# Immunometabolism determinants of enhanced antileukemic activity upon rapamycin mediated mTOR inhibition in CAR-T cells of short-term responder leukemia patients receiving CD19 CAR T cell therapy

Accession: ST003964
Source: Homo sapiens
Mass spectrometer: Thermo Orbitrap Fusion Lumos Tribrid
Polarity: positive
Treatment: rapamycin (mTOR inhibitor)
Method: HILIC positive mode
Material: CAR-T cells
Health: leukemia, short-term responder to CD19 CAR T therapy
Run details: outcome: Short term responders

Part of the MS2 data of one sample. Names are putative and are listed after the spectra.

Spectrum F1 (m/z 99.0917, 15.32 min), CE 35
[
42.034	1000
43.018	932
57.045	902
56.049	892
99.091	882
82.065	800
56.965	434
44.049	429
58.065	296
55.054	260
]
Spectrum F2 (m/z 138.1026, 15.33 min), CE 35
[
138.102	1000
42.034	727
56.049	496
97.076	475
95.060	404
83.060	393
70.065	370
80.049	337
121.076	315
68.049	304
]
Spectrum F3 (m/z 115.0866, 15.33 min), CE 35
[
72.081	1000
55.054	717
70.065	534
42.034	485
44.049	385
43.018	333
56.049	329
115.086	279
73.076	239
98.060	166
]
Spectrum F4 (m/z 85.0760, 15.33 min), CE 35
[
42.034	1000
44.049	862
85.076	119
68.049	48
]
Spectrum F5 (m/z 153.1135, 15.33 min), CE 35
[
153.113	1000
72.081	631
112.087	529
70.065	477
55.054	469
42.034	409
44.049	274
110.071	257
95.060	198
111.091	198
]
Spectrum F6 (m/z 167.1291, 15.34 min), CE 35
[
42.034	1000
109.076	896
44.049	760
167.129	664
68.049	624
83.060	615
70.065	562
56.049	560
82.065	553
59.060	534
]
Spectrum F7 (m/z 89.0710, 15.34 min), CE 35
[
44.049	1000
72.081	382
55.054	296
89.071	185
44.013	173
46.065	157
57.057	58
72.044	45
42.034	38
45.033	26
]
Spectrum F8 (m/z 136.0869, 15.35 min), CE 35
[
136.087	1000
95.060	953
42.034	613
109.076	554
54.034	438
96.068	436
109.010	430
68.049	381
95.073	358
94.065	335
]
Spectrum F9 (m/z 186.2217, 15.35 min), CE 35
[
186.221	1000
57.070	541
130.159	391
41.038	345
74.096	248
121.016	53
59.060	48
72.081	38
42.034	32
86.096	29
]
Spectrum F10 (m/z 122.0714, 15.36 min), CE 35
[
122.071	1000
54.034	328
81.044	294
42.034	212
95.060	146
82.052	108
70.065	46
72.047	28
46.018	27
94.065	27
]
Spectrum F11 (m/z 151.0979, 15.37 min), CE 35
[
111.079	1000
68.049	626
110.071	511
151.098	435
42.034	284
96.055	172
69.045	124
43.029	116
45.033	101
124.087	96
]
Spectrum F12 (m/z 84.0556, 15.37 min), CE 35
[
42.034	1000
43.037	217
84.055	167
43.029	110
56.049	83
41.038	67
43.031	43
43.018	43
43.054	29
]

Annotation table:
F1 (99.0917): Ion formula C5H11N2+; adduct and structure open.
Peak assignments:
  m/z 42.034 C2H4N+
  m/z 44.049 C2H6N+
  m/z 55.054 C4H7+
  m/z 56.049 C3H6N+
  m/z 57.045 C2H5N2+
  m/z 58.065 C3H8N+
  m/z 82.065 C5H8N+
  m/z 99.091 C5H11N2+ precursor
F2 (138.1026): Ion formula C7H12N3+; adduct and structure open.
Peak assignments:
  m/z 42.034 C2H4N+
  m/z 56.049 C3H6N+
  m/z 68.049 C4H6N+
  m/z 70.065 C4H8N+
  m/z 80.049 C5H6N+
  m/z 83.060 C4H7N2+
  m/z 95.060 C5H7N2+
  m/z 97.076 C5H9N2+
  m/z 121.076 C7H9N2+
  m/z 138.102 C7H12N3+ precursor
F3 (115.0866): Likely formula C5H10N2O ([M+H]+, ion C5H11N2O+).
Peak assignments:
  m/z 42.034 C2H4N+
  m/z 43.018 C2H3O+
  m/z 44.049 C2H6N+
  m/z 55.054 C4H7+
  m/z 56.049 C3H6N+
  m/z 70.065 C4H8N+
  m/z 72.081 C4H10N+
  m/z 73.076 C3H9N2+
  m/z 98.060 C5H8NO+
  m/z 115.086 C5H11N2O+ precursor
F4 (85.0760): Ion formula C4H9N2+; adduct and structure open.
Peak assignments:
  m/z 42.034 C2H4N+
  m/z 44.049 C2H6N+
  m/z 68.049 C4H6N+
  m/z 85.076 C4H9N2+ precursor
F5 (153.1135): Ion formula C7H13N4+; adduct and structure open.
Peak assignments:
  m/z 42.034 C2H4N+
  m/z 44.049 C2H6N+
  m/z 55.054 C4H7+
  m/z 70.065 C4H8N+
  m/z 72.081 C4H10N+
  m/z 95.060 C5H7N2+
  m/z 110.071 C5H8N3+
  m/z 111.091 C6H11N2+
  m/z 112.087 C5H10N3+
  m/z 153.113 C7H13N4+ precursor
F6 (167.1291): Likely formula C8H14N4 ([M+H]+, ion C8H15N4+).
Peak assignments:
  m/z 42.034 C2H4N+
  m/z 44.049 C2H6N+
  m/z 56.049 C3H6N+
  m/z 59.060 C2H7N2+
  m/z 68.049 C4H6N+
  m/z 70.065 C4H8N+
  m/z 82.065 C5H8N+
  m/z 83.060 C4H7N2+
  m/z 109.076 C6H9N2+
  m/z 167.129 C8H15N4+ precursor
F7 (89.0710): Likely formula C3H8N2O ([M+H]+, ion C3H9N2O+).
Peak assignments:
  m/z 44.013 CH2NO+
  m/z 44.049 C2H6N+
  m/z 46.065 C2H8N+
  m/z 72.044 C3H6NO+
  m/z 89.071 C3H9N2O+ precursor
F8 (136.0869): Ion formula C7H10N3+; adduct and structure open.
Peak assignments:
  m/z 42.034 C2H4N+
  m/z 54.034 C3H4N+
  m/z 68.049 C4H6N+
  m/z 94.065 C6H8N+
  m/z 95.060 C5H7N2+
  m/z 109.076 C6H9N2+
  m/z 136.087 C7H10N3+ precursor
F9 (186.2217): Formula C12H27N, ion [M+H]+. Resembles Tributylamine (C(C)CCN(CCCC)CCCC) but not peak for peak; possibly an isomer.
Peak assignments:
  m/z 57.070 C4H9+
  m/z 72.081 C4H10N+
  m/z 74.096 C4H12N+
  m/z 86.096 C5H12N+
  m/z 130.159 C8H20N+
  m/z 186.221 C12H28N+ precursor
F10 (122.0714): Ion formula C6H8N3+; adduct and structure open.
Peak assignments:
  m/z 42.034 C2H4N+
  m/z 54.034 C3H4N+
  m/z 81.044 C4H5N2+
  m/z 95.060 C5H7N2+
  m/z 122.071 C6H8N3+ precursor
F11 (151.0979): Ion formula C7H11N4+; adduct and structure open.
Peak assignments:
  m/z 42.034 C2H4N+
  m/z 68.049 C4H6N+
  m/z 69.045 C3H5N2+
  m/z 96.055 C4H6N3+
  m/z 110.071 C5H8N3+
  m/z 124.087 C6H10N3+
  m/z 151.098 C7H11N4+ precursor
F12 (84.0556): Likely formula C3H5N3 ([M+H]+, ion C3H6N3+).
Peak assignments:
  m/z 42.034 C2H4N+
  m/z 84.055 C3H6N3+ precursor
